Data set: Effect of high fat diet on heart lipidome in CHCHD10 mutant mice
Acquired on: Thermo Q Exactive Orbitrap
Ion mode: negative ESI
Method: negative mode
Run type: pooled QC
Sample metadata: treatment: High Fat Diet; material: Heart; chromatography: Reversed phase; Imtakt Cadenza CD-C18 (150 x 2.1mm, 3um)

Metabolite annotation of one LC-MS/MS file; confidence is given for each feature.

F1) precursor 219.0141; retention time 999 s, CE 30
{57.034, 50} C3H5O- (C4H2O7 lost), {68.998, 9} C3HO2- (C4H6O6 lost), {71.014, 78} C3H3O2- (C4H4O6 lost), {73.029, 10} C3H5O2- (C4H2O6 lost), {83.014, 20} C4H3O2- (C3H4O6 lost), {85.030, 25} C4H5O2- (C3H2O6 lost), {99.009, 79} C4H3O3- (C3H4O5 lost), {111.009, 77} C5H3O3- (C2H4O5 lost), {129.019, 100} C5H5O4- (C2H2O4 lost), {173.009, 13} C6H5O6- (CH2O2 lost)
Which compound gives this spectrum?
Composition C7H7O8-; not identified further.

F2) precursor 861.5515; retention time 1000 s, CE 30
{78.959, 15} O3P-, {96.969, 3}, {152.996, 17} C3H6O5P-, {223.001, 7} C6H8O7P-, {241.012, 33} C6H10O8P-, {281.249, 100} C18H33O2-, {281.280, 3}, {417.242, 11} C21H38O6P-, {579.292, 8}, {861.551, 32} C45H82O13P- (precursor)
Which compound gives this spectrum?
Level 3: PI 18:1_18:1 | C45H83O13P | [M-H]-.

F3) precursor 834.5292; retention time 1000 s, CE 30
{78.959, 20} O3P-, {96.970, 3}, {152.996, 41} C3H6O5P-, {283.264, 100} C18H35O2-, {327.233, 6} C22H31O2-, {419.257, 18} C21H40O6P-, {437.268, 7} C21H42O7P-, {463.226, 3}, {747.497, 16} C43H72O8P- (C3H5NO2 lost), {834.528, 3} C46H77NO10P- (precursor)
Best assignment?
Lipid: PS 18:0_22:6 (C46H78NO10P, [M-H]-).

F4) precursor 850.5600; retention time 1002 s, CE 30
{78.959, 7} O3P-, {152.997, 4} C3H6O5P-, {168.043, 6} C4H11NO4P-, {224.069, 4}, {255.233, 100} C16H31O2-, {255.259, 5}, {283.242, 29}, {327.233, 61} C22H31O2-, {458.725, 4}, {480.308, 4} C23H47NO7P-, {504.314, 4}, {523.070, 5}, {772.193, 4}, {790.542, 47}
Identity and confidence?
[M+HCOO]- of PC 16:0_22:6, C46H80NO8P (rule-based lipid annotation).

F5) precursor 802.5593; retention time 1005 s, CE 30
{168.044, 3}, {224.070, 5} C7H15NO5P-, {253.217, 56} C16H29O2-, {255.233, 11} C16H31O2-, {279.233, 8} C18H31O2-, {281.225, 2}, {281.249, 100} C18H33O2-, {742.541, 27} C41H77NO8P- (C2H4O2 lost)
Best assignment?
phosphatidylcholine; PC 16:1_18:1; C42H80NO8P; [M+HCOO]-.

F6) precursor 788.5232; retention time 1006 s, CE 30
{59.013, 5} C2H3O2-, {78.959, 8} O3P-, {140.012, 16} C2H7NO4P-, {196.038, 9} C5H11NO5P-, {229.196, 4} C17H25-, {279.232, 10} C18H31O2-, {281.249, 100} C18H33O2-, {283.243, 26} C21H31-, {327.233, 51} C22H31O2-, {329.248, 8} C22H33O2-, {478.296, 9} C30H40NO4-, {788.525, 18} C45H75NO8P- (precursor)
Best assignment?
Head-group and chain ions give phosphatidylethanolamine: PE 18:1_22:6, C45H76NO8P, [M-H]-.

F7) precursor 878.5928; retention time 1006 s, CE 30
{78.959, 12} O3P-, {168.043, 7} C4H11NO4P-, {171.093, 3}, {189.195, 3}, {224.070, 5} C7H15NO5P-, {279.233, 14} C18H31O2-, {281.249, 89} C18H33O2-, {327.855, 4}, {329.249, 100} C22H33O2-, {329.286, 3}, {331.263, 19} C22H35O2-, {333.025, 3}, {398.665, 3}, {818.573, 34} C47H81NO8P- (C2H4O2 lost)
What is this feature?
Lipid: PC 18:1_22:5 (C48H84NO8P, [M+HCOO]-). Chain lengths come from the fragments; sn-positions and double-bond positions are open.

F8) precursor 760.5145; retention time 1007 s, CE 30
{53.972, 8}, {78.959, 21} O3P-, {83.952, 9}, {152.996, 65} C3H6O5P-, {195.050, 10}, {255.234, 100}, {281.248, 80} C18H33O2-, {348.081, 13}, {382.329, 11}, {391.225, 17} C19H36O6P-, {673.478, 17}, {716.947, 12}
Which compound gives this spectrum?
PS 16:0_18:1, C40H76NO10P, [M-H]-; phosphatidylserine by its class-specific fragments.

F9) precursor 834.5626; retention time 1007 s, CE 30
{78.959, 19} O3P-, {96.969, 3}, {152.996, 46} C3H6O5P-, {283.265, 100} C18H35O2-, {284.269, 3}, {327.233, 9} C22H31O2-, {419.257, 20} C21H40O6P-, {437.267, 8} C21H42O7P-, {463.225, 2}, {747.497, 17} C43H72O8P- (C4H9NO lost), {774.539, 2}
What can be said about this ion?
C47H81NO9P-; most likely C47H82NO9P as [M-H]-. No structure assigned. Class: Glycerophospholipids.
Candidates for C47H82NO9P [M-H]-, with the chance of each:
- 48% CCCCCC=CCC=CCC=CCC=CCC=CCCC(=O)OC(COC(=O)CCCCCCCCCCCCCCCCC)COP(=O)(O)OCC(N)C(C)=O
- 52% something else

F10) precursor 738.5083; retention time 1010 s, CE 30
{55.914, 3}, {56.002, 3}, {78.959, 4}, {140.011, 4} C2H7NO4P-, {277.217, 17} C18H29O2-, {279.233, 100} C18H31O2-, {281.248, 6} C18H33O2-, {336.894, 4}, {451.352, 4}, {634.263, 5}
Identity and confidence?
Head-group and chain ions give phosphatidylethanolamine: PE 18:2_18:2, C41H74NO8P, [M-H]-.

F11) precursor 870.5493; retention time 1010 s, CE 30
{61.988, 15}, {112.986, 100} C2H2NaO4-, {197.224, 7}, {255.235, 8}, {269.282, 7}, {525.764, 8}, {574.979, 7}
What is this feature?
Composition C44H82NNaO12P-; not identified further. This ion alone may not settle the call.

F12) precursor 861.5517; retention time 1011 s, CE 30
{78.959, 35} O3P-, {96.969, 12} H2O4P-, {152.996, 40} C3H6O5P-, {223.001, 19} C6H8O7P-, {241.012, 74} C6H10O8P-, {255.233, 19} C16H31O2-, {279.233, 85} C18H31O2-, {281.249, 31} C18H33O2-, {283.264, 100} C18H35O2-, {297.036, 7}, {307.264, 16} C20H35O2-, {419.256, 7} C21H40O6P-, {581.303, 6}, {861.549, 67} C45H82O13P- (precursor)
What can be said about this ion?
Fragments are those of a phosphatidylinositol. Mass fits PI 36:2, C45H83O13P, as [M-H]-.

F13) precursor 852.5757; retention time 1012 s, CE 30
{78.959, 9} O3P-, {168.043, 9} C4H11NO4P-, {224.069, 8} C7H15NO5P-, {255.233, 43} C16H31O2-, {259.244, 9} C19H31-, {281.249, 70} C18H33O2-, {303.181, 2}, {303.233, 100} C20H31O2-, {329.249, 56} C22H33O2-, {506.325, 4}, {775.797, 2}, {792.556, 46} C45H79NO8P- (C2H4O2 lost)
What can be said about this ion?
[M+HCOO]- of PC 38:5, C46H82NO8P (rule-based lipid annotation).

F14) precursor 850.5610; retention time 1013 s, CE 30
{78.959, 6} O3P-, {145.085, 4}, {255.233, 100} C16H31O2-, {283.242, 28} C21H31-, {309.786, 5}, {327.233, 58} C22H31O2-, {480.307, 8}, {536.585, 5}, {585.421, 5}, {666.320, 5}, {724.718, 5}, {790.536, 35}
What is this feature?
PC 16:0_22:6, C46H80NO8P, [M+HCOO]-; phosphatidylcholine by its class-specific fragments.

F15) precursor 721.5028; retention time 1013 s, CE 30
{78.959, 2}, {152.996, 3}, {255.233, 100} C16H31O2-, {321.308, 2}, {511.994, 3}, {525.606, 2}, {721.509, 19} C38H74O10P- (precursor)
What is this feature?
phosphatidylglycerol (or its isomer BMP); PG 16:0_16:0; C38H75O10P; [M-H]-. Branching and the place of the chain on the backbone are not determined.

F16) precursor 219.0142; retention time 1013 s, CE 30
{57.034, 46} C3H5O- (C4H2O7 lost), {71.014, 74} C3H3O2- (C4H4O6 lost), {73.029, 13} C3H5O2- (C4H2O6 lost), {83.014, 31} C4H3O2- (C3H4O6 lost), {85.029, 15} C4H5O2- (C3H2O6 lost), {99.009, 62} C4H3O3- (C3H4O5 lost), {101.024, 10} C4H5O3- (C3H2O5 lost), {111.009, 84} C5H3O3- (C2H4O5 lost), {129.019, 100} C5H5O4- (C2H2O4 lost)
What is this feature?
Composition C7H7O8-; not identified further.

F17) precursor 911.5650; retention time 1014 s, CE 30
{78.959, 29} O3P-, {96.970, 4} H2O4P-, {152.996, 28} C3H6O5P-, {223.002, 14} C6H8O7P-, {241.012, 69} C6H10O8P-, {283.264, 100} C18H35O2-, {285.259, 4}, {297.038, 4}, {315.050, 3}, {329.248, 50} C22H33O2-, {358.849, 3}, {419.257, 12} C21H40O6P-, {581.309, 12} C27H50O11P-, {911.563, 48} C49H84O13P- (precursor)
What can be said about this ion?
phosphatidylinositol; PI 18:0_22:5; C49H85O13P; [M-H]-.

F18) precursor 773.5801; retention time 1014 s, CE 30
{78.959, 67} O3P-, {168.043, 76} C4H11NO4P-, {281.249, 7} C18H33O2-, {329.246, 4}, {330.252, 3}, {674.315, 2}, {713.560, 100} C40H78N2O6P- (C2H4O2 lost)
Annotation?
Lipid: SM 36:2;O2 (C41H81N2O6P, [M+HCOO]-).

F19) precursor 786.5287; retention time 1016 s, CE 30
{63.039, 2}, {78.959, 15} O3P-, {96.970, 3}, {103.027, 3}, {114.896, 2}, {152.996, 36} C3H6O5P-, {156.138, 3}, {281.248, 100} C18H33O2-, {417.240, 14} C21H38O6P-, {569.566, 3}, {699.496, 19} C39H72O8P- (C3H5NO2 lost)
What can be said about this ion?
Lipid: PS 18:1_18:1 (C42H78NO10P, [M-H]-).

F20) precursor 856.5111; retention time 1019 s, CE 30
{92.986, 11}, {96.969, 15} H2O4P-, {281.248, 100} C18H33O2-, {327.232, 26}, {788.519, 19}
Annotation?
[M-H+HCOONa]- of PE 40:7, C45H76NO8P. This ion alone may not settle the call.

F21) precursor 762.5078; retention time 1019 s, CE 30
{59.013, 3}, {78.959, 8} O3P-, {140.012, 11} C2H7NO4P-, {196.038, 11} C5H11NO5P-, {229.196, 2}, {255.233, 100} C16H31O2-, {283.243, 25} C21H31-, {327.233, 54} C22H31O2-, {452.279, 11}, {762.511, 17} C43H73NO8P- (precursor)
What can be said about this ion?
Head-group and chain ions give phosphatidylethanolamine: PE 16:0_22:6, C43H74NO8P, [M-H]-.

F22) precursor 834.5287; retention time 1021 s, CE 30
{78.959, 31} O3P-, {152.996, 31} C3H6O5P-, {168.043, 8} C4H11NO4P-, {224.070, 14} C7H15NO5P-, {229.196, 8} C17H25-, {239.239, 11}, {283.242, 32} C21H31-, {283.265, 55} C18H35O2-, {327.233, 100} C22H31O2-, {419.257, 12} C21H40O6P-, {446.304, 8} C23H45NO5P-, {464.315, 35} C23H47NO6P-, {747.498, 13} C43H72O8P- (C3H5NO2 lost), {774.545, 57}
Identity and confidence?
Composition C46H77NO10P-; not identified further. Class: Glycerophospholipids.

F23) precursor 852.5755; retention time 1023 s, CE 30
{59.013, 4}, {78.959, 8} O3P-, {168.043, 9} C4H11NO4P-, {224.070, 7} C7H15NO5P-, {255.233, 19} C16H31O2-, {259.243, 10} C19H31-, {281.249, 76} C18H33O2-, {303.233, 100} C20H31O2-, {329.249, 25} C22H33O2-, {506.325, 7} C25H49NO7P-, {792.556, 41} C45H79NO8P- (C2H4O2 lost), {793.555, 2}
What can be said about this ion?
Fragments are those of a phosphatidylcholine. Mass fits PC 18:1_20:4, C46H82NO8P, as [M+HCOO]-.

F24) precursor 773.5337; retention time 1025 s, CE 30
{78.959, 30} O3P-, {152.996, 8} C3H6O5P-, {168.043, 33} C8H8O4-•, {281.249, 100} C18H33O2-, {329.246, 4}, {713.560, 42}, {773.534, 18} C42H78O10P- (precursor)
What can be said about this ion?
PG 18:1_18:1, C42H79O10P, [M-H]-; phosphatidylglycerol (or its isomer BMP) by its class-specific fragments.

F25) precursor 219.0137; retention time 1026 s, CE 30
{57.034, 52} C3H5O- (C4H2O7 lost), {68.998, 10} C3HO2- (C4H6O6 lost), {71.014, 77} C3H3O2- (C4H4O6 lost), {73.029, 14} C3H5O2- (C4H2O6 lost), {85.029, 52} C4H5O2- (C3H2O6 lost), {99.009, 70} C4H3O3- (C3H4O5 lost), {111.008, 100} C5H3O3- (C2H4O5 lost), {129.019, 81} C5H5O4- (C2H2O4 lost), {140.026, 9}, {173.009, 13} C6H5O6- (CH2O2 lost), {198.841, 9}, {204.221, 9}
Best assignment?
Composition C7H7O8-; not identified further.

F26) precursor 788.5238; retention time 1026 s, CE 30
{59.013, 6} C2H3O2-, {78.959, 5} O3P-, {140.012, 14} C2H7NO4P-, {196.038, 9} C5H11NO5P-, {229.196, 7} C17H25-, {281.249, 100} C18H33O2-, {281.281, 3}, {283.243, 35} C21H31-, {327.233, 59} C22H31O2-, {478.291, 11}, {788.521, 19} C45H75NO8P- (precursor)
What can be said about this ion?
Lipid: PE 18:1_22:6 (C45H76NO8P, [M-H]-).

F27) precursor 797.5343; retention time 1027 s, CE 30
{59.013, 4}, {65.977, 3}, {78.959, 4}, {152.996, 21} C3H6O5P-, {171.006, 5} C3H8O6P-, {258.745, 3}, {259.242, 4} C19H31-, {279.231, 3}, {283.264, 69} C18H35O2-, {303.233, 100} C20H31O2-, {477.488, 3}, {488.537, 4}, {797.537, 42} C44H78O10P- (precursor)
Identity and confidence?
Level 3: PG 18:0_20:4 | C44H79O10P | [M-H]-.

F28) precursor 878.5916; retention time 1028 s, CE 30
{78.959, 12} O3P-, {152.996, 9} C3H6O5P-, {168.042, 13} C4H11NO4P-, {255.232, 17} C16H31O2-, {281.248, 62} C18H33O2-, {303.234, 100} C20H31O2-, {307.265, 52} C20H35O2-, {327.233, 30} C22H31O2-, {329.248, 66} C22H33O2-, {375.229, 9}, {521.216, 9}, {535.801, 9}, {746.517, 10}, {818.566, 46}
Identity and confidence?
phosphatidylcholine; PC 40:6; C48H84NO8P; [M+HCOO]-.

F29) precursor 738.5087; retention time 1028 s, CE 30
{78.959, 5} O3P-, {134.118, 4}, {140.012, 7} C2H7NO4P-, {154.954, 4}, {196.038, 6} C5H11NO5P-, {255.233, 87} C16H31O2-, {259.244, 8} C19H31-, {279.233, 31} C18H31O2-, {294.713, 4}, {303.233, 100} C20H31O2-, {452.280, 5}, {452.975, 4}, {691.817, 4}, {738.510, 26} C41H73NO8P- (precursor)
Best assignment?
phosphatidylethanolamine; PE 36:4; C41H74NO8P; [M-H]-.

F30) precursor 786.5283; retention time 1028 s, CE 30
{78.959, 25} O3P-, {152.996, 51} C3H6O5P-, {255.233, 6} C16H31O2-, {277.217, 6} C18H29O2-, {279.232, 8} C18H31O2-, {281.249, 100} C18H33O2-, {283.264, 31} C18H35O2-, {307.264, 5} C20H35O2-, {417.240, 20} C21H38O6P-, {419.257, 7} C21H40O6P-, {429.010, 5}, {699.492, 25}, {700.930, 4}, {786.531, 5} C42H77NO10P- (precursor)
What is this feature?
Composition C42H77NO10P-; not identified further. Class: Glycerophospholipids.

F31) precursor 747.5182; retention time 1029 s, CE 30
{78.959, 5} O3P-, {152.996, 8} C3H6O5P-, {171.006, 3}, {255.233, 36} C16H31O2-, {281.249, 100} C18H33O2-, {747.519, 23} C40H76O10P- (precursor)
Annotation?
phosphatidylglycerol (or its isomer BMP); PG 16:0_18:1; C40H77O10P; [M-H]-.

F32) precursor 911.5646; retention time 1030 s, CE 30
{78.959, 20} O3P-, {152.996, 18} C3H6O5P-, {225.104, 15}, {241.013, 34}, {269.786, 15}, {283.265, 100} C18H35O2-, {329.250, 30}, {414.797, 20}, {419.255, 21}
Annotation?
PI 18:0_22:5, C49H85O13P, [M-H]-; phosphatidylinositol by its class-specific fragments.

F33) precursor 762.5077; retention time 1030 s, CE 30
{59.013, 4}, {78.959, 9} O3P-, {140.012, 12} C2H7NO4P-, {196.038, 9} C5H11NO5P-, {229.195, 5}, {255.233, 100} C16H31O2-, {283.243, 29} C21H31-, {327.233, 53} C22H31O2-, {452.278, 11} C21H43NO7P-, {762.508, 18} C43H73NO8P- (precursor)
Which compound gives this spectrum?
PE 16:0_22:6, C43H74NO8P, [M-H]-; phosphatidylethanolamine by its class-specific fragments.
